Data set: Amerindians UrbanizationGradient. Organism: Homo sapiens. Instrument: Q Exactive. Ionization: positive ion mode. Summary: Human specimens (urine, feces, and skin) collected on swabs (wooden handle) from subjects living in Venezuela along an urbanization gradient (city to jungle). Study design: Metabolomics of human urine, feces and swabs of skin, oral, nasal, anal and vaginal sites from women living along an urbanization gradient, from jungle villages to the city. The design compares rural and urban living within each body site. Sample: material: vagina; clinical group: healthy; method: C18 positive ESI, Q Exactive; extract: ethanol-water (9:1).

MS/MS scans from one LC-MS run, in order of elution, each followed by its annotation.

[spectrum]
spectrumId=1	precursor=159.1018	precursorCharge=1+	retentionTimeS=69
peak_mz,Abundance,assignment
81.0701,106,C6H9+
95.0856,87,C7H11+
97.0649,999,C6H9O+
99.0805,61,C6H11O+
113.9638,46,
123.0805,87,
141.0910,391,C8H13O2+
Annotation: Ion C8H15O3+, likely [M+H]+ of C8H14O3; structure open.

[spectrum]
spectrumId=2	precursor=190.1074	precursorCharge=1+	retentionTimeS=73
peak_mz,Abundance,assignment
55.0548,40,
56.9653,40,
81.0701,146,C6H9+
93.0700,66,C7H9+
97.1015,43,C7H13+
99.0440,42,C5H7O2+
105.0697,47,
105.9631,52,
109.0649,211,C7H9O+
111.0442,137,C6H7O2+
117.0385,31,
119.0687,46,
127.0754,220,C7H11O2+
129.0546,69,C6H9O3+
131.0854,37,
137.0598,953,C8H9O2+
139.9822,65,
145.0844,36,
145.1018,44,
146.0597,58,
147.0637,202,
147.1168,138,
148.1203,39,
155.0703,378,C8H11O3+
167.9770,106,
171.1171,63,
173.0810,999,C8H13O4+
174.0844,33,
Annotation: Ion C8H16NO4+, likely [M+NH4]+ of C8H12O4; structure open.

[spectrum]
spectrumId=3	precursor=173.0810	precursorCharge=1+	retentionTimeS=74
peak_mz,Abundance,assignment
67.0546,87,C5H7+
79.0544,52,C6H7+
81.0701,450,C6H9+
85.0649,71,C5H9O+
93.0699,121,C7H9+
95.0493,108,C6H7O+
95.0856,118,C7H11+
97.0649,285,C6H9O+
99.0441,144,C5H7O2+
109.0649,791,C7H9O+
109.1012,77,
111.0442,254,C6H7O2+
111.0805,51,C7H11O+
117.0385,122,
122.0193,211,
127.0755,363,C7H11O2+
129.0386,51,
130.0464,81,
132.0035,57,
137.0598,999,C8H9O2+
137.0954,58,
139.0518,51,
139.0754,80,
148.9770,67,
150.0144,349,
155.0704,217,C8H11O3+
155.1067,217,
173.0810,116,C8H13O4+ precursor
Annotation: The ion is C8H13O4+.

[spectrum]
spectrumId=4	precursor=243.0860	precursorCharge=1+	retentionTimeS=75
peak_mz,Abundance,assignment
81.0701,115,C6H9+
95.0492,322,C6H7O+
102.0914,343,
109.0649,156,C7H9O+
123.0443,176,C7H7O2+
123.1169,177,
137.0598,160,C8H9O2+
140.0468,652,C7H8O3+•
145.0173,150,
149.0963,131,
155.0704,999,C8H11O3+
163.0277,170,
165.0548,224,C9H9O3+
179.0703,136,C10H11O3+
180.0419,101,C9H8O4+•
181.0497,663,C9H9O4+
193.0498,257,C10H9O4+
193.1386,490,
195.0649,149,C10H11O4+
197.0485,234,
197.0804,103,C10H13O4+
202.1074,133,
207.0653,280,C11H11O4+
207.1382,114,
215.0593,706,
225.0762,180,C11H13O5+
233.0700,271,
243.0863,140,C11H15O6+ precursor
Annotation: Ion C11H15O6+, likely [M+H]+ of C11H14O6; structure open.
Candidates for C11H14O6 [M+H]+, with the chance of each: 0.44 2,3-dihydroxy-1-(4-hydroxy-3,5-dimethoxyphenyl)propan-1-one, COc1cc(C(=O)C(O)CO)cc(OC)c1O; 0.03 3,3-dihydroxy-1-(4-hydroxy-3,5-dimethoxyphenyl)propan-1-one, COc1cc(C(=O)CC(O)O)cc(OC)c1O; 0.03 methyl 2-hydroxy-2-(4-hydroxy-3,5-dimethoxyphenyl)acetate, COC(=O)C(O)c1cc(OC)c(O)c(OC)c1; 0.50 none of these

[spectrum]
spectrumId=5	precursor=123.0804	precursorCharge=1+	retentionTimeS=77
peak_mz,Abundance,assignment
56.9653,266,
67.0546,191,C5H7+
70.0129,120,
79.0181,999,C5H3O+
79.0545,55,C6H7+
81.0701,143,C6H9+
88.0233,656,
93.0700,64,C7H9+
95.0492,70,C6H7O+
95.0856,283,C7H11+
97.0285,30,
105.0700,43,C8H9+
123.0805,453,
Annotation: Ion C8H11O+, likely [M+H]+ of C8H10O; structure open.

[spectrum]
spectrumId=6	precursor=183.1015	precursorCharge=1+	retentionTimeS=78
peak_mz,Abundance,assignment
67.0546,80,C5H7+
71.0495,130,C4H7O+
72.9375,79,
81.0701,134,C6H9+
93.0700,241,C7H9+
95.0492,208,C6H7O+
95.0856,338,C7H11+
97.0649,289,C6H9O+
99.0441,777,C5H7O2+
109.0650,67,C7H9O+
109.1013,175,C8H13+
113.9638,763,
119.0856,185,C9H11+
123.0442,154,C7H7O2+
123.0805,999,
125.0598,764,C7H9O2+
127.0754,139,C7H11O2+
131.9743,381,
133.0284,92,
137.0962,451,C9H13O+
141.0910,103,C8H13O2+
141.9587,129,
147.0805,224,C10H11O+
155.1067,278,C9H15O2+
159.9694,180,
165.0549,83,
165.0912,674,C10H13O2+
183.1013,524,C10H15O3+ precursor
Annotation: The ion is C10H15O3+.

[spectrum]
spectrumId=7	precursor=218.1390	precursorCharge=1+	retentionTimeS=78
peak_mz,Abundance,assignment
72.0811,118,
95.0856,47,C7H11+
99.0441,288,C5H7O2+
119.0854,36,
123.0805,81,
125.0598,64,C7H9O2+
127.0754,64,C7H11O2+
137.0963,56,C9H13O+
141.0911,56,C8H13O2+
147.0806,42,C10H11O+
154.1226,56,C9H16NO+
155.1068,141,C9H15O2+
165.0912,255,C10H13O2+
172.1333,67,C9H18NO2+
183.1018,999,C10H15O3+
184.1050,44,
Annotation: The ion is C10H20NO4+.

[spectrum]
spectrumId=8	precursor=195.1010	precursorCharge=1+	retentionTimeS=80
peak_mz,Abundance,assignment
56.9654,103,
58.0655,116,
70.0656,103,
79.0545,100,C6H7+
89.0597,170,
91.0543,71,C7H7+
93.0699,157,C7H9+
95.0490,81,C6H7O+
105.0700,140,C8H9+
107.0493,132,C7H7O+
107.0856,478,C8H11+
109.0647,117,C7H9O+
109.9587,79,
113.9640,71,
121.0648,99,C8H9O+
121.1012,236,
131.0856,315,C10H11+
133.1013,79,
135.0441,426,C8H7O2+
135.0804,384,C9H11O+
138.0659,101,
141.0546,78,C7H9O3+
149.0598,81,C9H9O2+
149.0962,627,C10H13O+
153.0910,151,C9H13O2+
172.9523,154,
177.0911,405,C11H13O2+
195.1010,999,C11H15O3+ precursor
Annotation: Ion C11H15O3+; neutral C11H14O3, RDBE 5; structure open.

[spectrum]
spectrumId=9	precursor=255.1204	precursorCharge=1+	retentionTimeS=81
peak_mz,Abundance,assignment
69.0702,56,C5H9+
72.0811,55,
81.0700,59,C6H9+
83.0855,43,C6H11+
84.9598,76,
95.0493,81,C6H7O+
95.0855,64,C7H11+
97.0649,46,C6H9O+
99.0442,77,C5H7O2+
107.0855,51,C8H11+
109.0647,65,C7H9O+
109.1013,42,C8H13+
121.1010,64,
149.0964,45,C10H13O+
177.0911,44,C11H13O2+
181.0838,83,C8H14NaO3+
191.1066,47,
194.0866,78,
204.9328,60,
213.0432,65,
213.9225,42,
219.1009,59,
223.0937,106,C10H16NaO4+
231.0538,77,
232.9281,118,
237.1103,142,C11H18NaO4+
250.9396,72,
255.1202,999,C11H20NaO5+ precursor
Annotation: Ion C11H20NaO5+, likely [M+Na]+ of C11H20O5; structure open.

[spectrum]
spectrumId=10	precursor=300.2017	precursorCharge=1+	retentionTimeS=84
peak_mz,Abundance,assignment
70.0655,130,
86.0965,46,
89.0598,999,C4H9O2+ from *CCOCCO
100.1120,31,
116.0708,45,
133.0860,529,
158.1179,50,C8H16NO2+
177.1124,165,
239.1494,31,
251.1257,43,
281.1365,56,
282.1400,34,
283.1747,404,C12H27O7+
Annotation: Hexaethylene glycol, OCCOCCOCCOCCOCCOCCO; C12H26O7, [M+NH4]+. No standard was run.
Candidates for C12H26O7 [M+NH4]+, with the chance of each: 0.92 Hexaethylene glycol, OCCOCCOCCOCCOCCOCCO; 0.08 none of these

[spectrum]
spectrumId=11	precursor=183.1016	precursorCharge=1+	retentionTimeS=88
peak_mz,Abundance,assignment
55.0548,46,C4H7+
67.0547,45,C5H7+
69.0339,36,
71.0495,157,C4H7O+
81.0701,150,C6H9+
85.0650,40,
93.0700,358,C7H9+
95.0492,65,C6H7O+
95.0856,338,C7H11+
97.0649,382,C6H9O+
99.0441,999,C5H7O2+
101.0598,54,C5H9O2+
105.0700,47,C8H9+
109.0649,45,C7H9O+
109.1013,165,C8H13+
113.9638,117,
119.0856,194,C9H11+
123.0805,570,
125.0598,962,C7H9O2+
127.0754,184,C7H11O2+
133.0285,89,
137.0962,579,C9H13O+
141.0910,116,C8H13O2+
147.0805,239,C10H11O+
155.1068,297,C9H15O2+
165.0912,745,C10H13O2+
166.0946,40,
183.1017,543,C10H15O3+ precursor
Annotation: The ion is C10H15O3+.

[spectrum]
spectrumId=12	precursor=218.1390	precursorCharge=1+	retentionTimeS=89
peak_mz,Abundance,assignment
99.0441,316,C5H7O2+
123.0805,71,
125.0598,41,C7H9O2+
127.0754,76,C7H11O2+
137.0961,68,C9H13O+
141.0910,52,C8H13O2+
147.0805,31,
155.1067,145,C9H15O2+
165.0912,255,C10H13O2+
183.1017,999,C10H15O3+
184.1050,41,
Annotation: Ion C10H20NO4+, likely [M+NH4]+ of C10H16O4; structure open.
Candidates for C10H16O4 [M+NH4]+, with the chance of each: 0.18 6,9-dioxo-decanoic acid, CC(=O)CCC(=O)CCCCC(=O)O; 0.82 none of these

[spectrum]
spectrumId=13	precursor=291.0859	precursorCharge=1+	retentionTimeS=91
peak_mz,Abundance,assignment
123.0441,540,C7H7O2+
139.0391,999,C7H7O3+
147.0442,183,C9H7O2+
151.0392,33,C8H7O3+
161.0598,45,C10H9O2+
165.0548,163,C9H9O3+
207.0654,83,C11H11O4+
291.0862,40,C15H15O6+ precursor
Annotation: Putatively epicatechin (C15H14O6, [M+H]+): Oc1cc(O)c2c(c1)OC(c1ccc(O)c(O)c1)C(O)C2 Alternative with the same formula: 3`,4,4`,5,7-Pentahydroxyflavan (Oc1cc(O)c2c(c1)OC(c1ccc(O)c(O)c1)CC2O).

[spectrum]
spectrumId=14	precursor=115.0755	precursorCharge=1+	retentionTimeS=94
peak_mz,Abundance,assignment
55.0548,38,
56.9653,162,
69.0703,999,C5H9+
71.0294,55,
73.0651,153,C4H9O+
91.0574,41,
97.0649,82,C6H9O+
115.0755,75,C6H11O2+ precursor
Annotation: Ion C6H11O2+, likely [M+H]+ of C6H10O2; structure open.
Candidates for C6H10O2 [M+H]+, with the chance of each: 0.26 Caprolactone, O=C1CCCCCO1; 0.05 5-Hexanolide, CC1CCCC(=O)O1; 0.04 Gamma-Caprolactone, CCC1CCC(=O)O1; 0.65 none of these

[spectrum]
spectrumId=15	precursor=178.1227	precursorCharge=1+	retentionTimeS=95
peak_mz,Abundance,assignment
58.0656,192,C3H8N+
59.0735,17,
91.0543,115,C7H7+
119.0492,456,C8H7O+
133.1012,21,
147.0440,31,
161.0960,15,
178.1227,999,C11H16NO+ precursor
Annotation: The ion is C11H16NO+.
Candidates for C11H16NO [M]+, with the chance of each: 0.16 (2-formylphenyl)methyl-trimethylazanium, C[N+](C)(C)Cc1ccccc1C=O; 0.09 trimethyl(phenacyl)azanium, C[N+](C)(C)CC(=O)c1ccccc1; 0.06 (3-formylphenyl)methyl-trimethylazanium, C[N+](C)(C)Cc1cccc(C=O)c1; 0.69 none of these

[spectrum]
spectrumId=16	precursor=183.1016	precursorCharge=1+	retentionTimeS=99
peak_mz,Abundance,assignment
67.0546,85,C5H7+
71.0495,170,C4H7O+
81.0701,186,C6H9+
83.0493,64,C5H7O+
85.0286,57,C4H5O2+
93.0700,432,C7H9+
95.0492,138,C6H7O+
95.0856,422,C7H11+
97.0648,468,C6H9O+
99.0441,886,C5H7O2+
101.0598,57,C5H9O2+
105.0699,78,C8H9+
109.0649,70,C7H9O+
109.1012,169,C8H13+
113.9637,282,
119.0856,254,C9H11+
123.0442,84,C7H7O2+
123.0805,782,
125.0598,999,C7H9O2+
127.0754,158,C7H11O2+
131.9743,102,
137.0961,646,C9H13O+
141.0910,126,C8H13O2+
147.0805,342,C10H11O+
155.1068,290,C9H15O2+
159.9691,62,
165.0912,967,C10H13O2+
183.1016,511,C10H15O3+ precursor
Annotation: The ion is C10H15O3+.

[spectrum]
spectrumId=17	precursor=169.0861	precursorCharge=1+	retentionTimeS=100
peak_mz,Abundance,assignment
71.0494,36,
79.0544,44,C6H7+
81.0337,52,C5H5O+
81.0701,234,C6H9+
83.0493,37,
95.0856,75,C7H11+
99.0441,77,C5H7O2+
105.0699,39,
107.0855,71,C8H11+
109.0285,386,C6H5O2+
109.0648,999,C7H9O+
109.1011,31,
110.0681,35,
111.0076,34,
111.0440,451,C6H7O2+
123.0804,349,
123.1168,75,
126.0311,188,C6H6O3+•
141.0546,955,C7H9O3+
141.0908,62,C8H13O2+
142.0580,37,
151.0754,281,C9H11O2+
154.0262,62,
169.0861,51,C9H13O3+ precursor
Annotation: The ion is C9H13O3+.

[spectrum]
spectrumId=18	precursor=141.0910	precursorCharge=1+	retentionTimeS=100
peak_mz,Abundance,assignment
55.0184,119,C3H3O+
55.0548,53,C4H7+
56.9653,155,
57.0340,167,C3H5O+
67.0546,127,C5H7+
69.0703,79,C5H9+
71.0495,74,C4H7O+
72.9374,108,
74.0968,64,
79.0544,56,C6H7+
81.0701,325,C6H9+
85.0285,117,C4H5O2+
90.9478,58,
93.0700,49,C7H9+
95.0492,329,C6H7O+
95.0856,548,C7H11+
97.0649,999,C6H9O+
99.0441,61,C5H7O2+
99.0805,75,C6H11O+
100.0243,47,
113.0961,444,C7H13O+
113.9637,242,
116.0307,90,
116.9658,67,
118.0463,76,
123.0805,169,
131.9743,133,
141.0910,141,C8H13O2+ precursor
Annotation: The ion is C8H13O2+.

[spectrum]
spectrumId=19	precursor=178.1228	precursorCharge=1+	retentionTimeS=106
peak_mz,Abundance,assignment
58.0657,172,C3H8N+
59.0734,16,
91.0543,130,C7H7+
93.0203,16,
119.0493,495,C8H7O+
119.0855,25,C9H11+
133.1012,37,
147.0443,41,
160.0757,17,
178.1228,999,C11H16NO+ precursor
Annotation: The ion is C11H16NO+.
Candidates for C11H16NO [M]+, with the chance of each: 0.16 (2-formylphenyl)methyl-trimethylazanium, C[N+](C)(C)Cc1ccccc1C=O; 0.09 trimethyl(phenacyl)azanium, C[N+](C)(C)CC(=O)c1ccccc1; 0.06 (3-formylphenyl)methyl-trimethylazanium, C[N+](C)(C)Cc1cccc(C=O)c1; 0.69 none of these

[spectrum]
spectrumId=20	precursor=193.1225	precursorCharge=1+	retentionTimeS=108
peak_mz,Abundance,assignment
59.0497,312,C3H7O+
69.0702,99,C5H9+
71.0495,44,C4H7O+
79.0546,38,
86.0965,52,
91.0543,108,C7H7+
93.0700,186,C7H9+
95.0493,48,C6H7O+
97.0651,40,
99.0442,41,C5H7O2+
105.0700,109,C8H9+
107.0856,111,C8H11+
109.0648,41,C7H9O+
115.0754,46,C6H11O2+
117.0698,48,C9H9+
119.0856,46,C9H11+
123.0806,72,
133.0648,74,C9H9O+
133.1013,288,
135.0805,999,C9H11O+
146.9967,33,
147.0807,63,C10H11O+
151.1121,68,C10H15O+
161.0600,47,
175.0782,90,
175.1120,116,C12H15O+
179.0340,35,
193.1222,106,C12H17O2+ precursor
Annotation: The ion is C12H17O2+.

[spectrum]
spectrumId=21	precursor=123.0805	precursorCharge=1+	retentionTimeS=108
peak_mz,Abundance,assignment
56.9653,320,
67.0546,130,C5H7+
70.0129,130,
79.0181,999,C5H3O+
79.0545,89,C6H7+
81.0701,129,C6H9+
88.0233,599,
93.0700,33,
95.0492,230,C6H7O+
95.0856,242,C7H11+
105.0700,35,
123.0805,327,
Annotation: Ion C8H11O+, likely [M+H]+ of C8H10O; structure open.

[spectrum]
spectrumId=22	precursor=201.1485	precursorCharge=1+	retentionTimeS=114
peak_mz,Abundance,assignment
55.0548,58,C4H7+
67.0546,85,C5H7+
71.0495,639,C4H7O+
73.0651,473,C4H9O+
81.0701,198,C6H9+
85.0650,141,C5H9O+
93.0700,307,C7H9+
95.0493,74,C6H7O+
95.0856,559,C7H11+
97.0649,999,C6H9O+
99.0442,134,C5H7O2+
99.0805,855,C6H11O+
105.0700,100,C8H9+
107.0856,75,C8H11+
109.1013,68,C8H13+
111.0805,114,C7H11O+
121.1014,54,
123.0804,57,
123.1170,53,C9H15+
127.0754,67,C7H11O2+
137.0963,62,C9H13O+
137.1326,179,C10H17+
147.1170,126,C11H15+
153.1275,146,C10H17O+
155.1069,56,C9H15O2+
165.1276,170,C11H17O+
183.1033,71,
183.1381,543,C11H19O2+
Annotation: Ion C11H21O3+, likely [M+H]+ of C11H20O3; structure open.
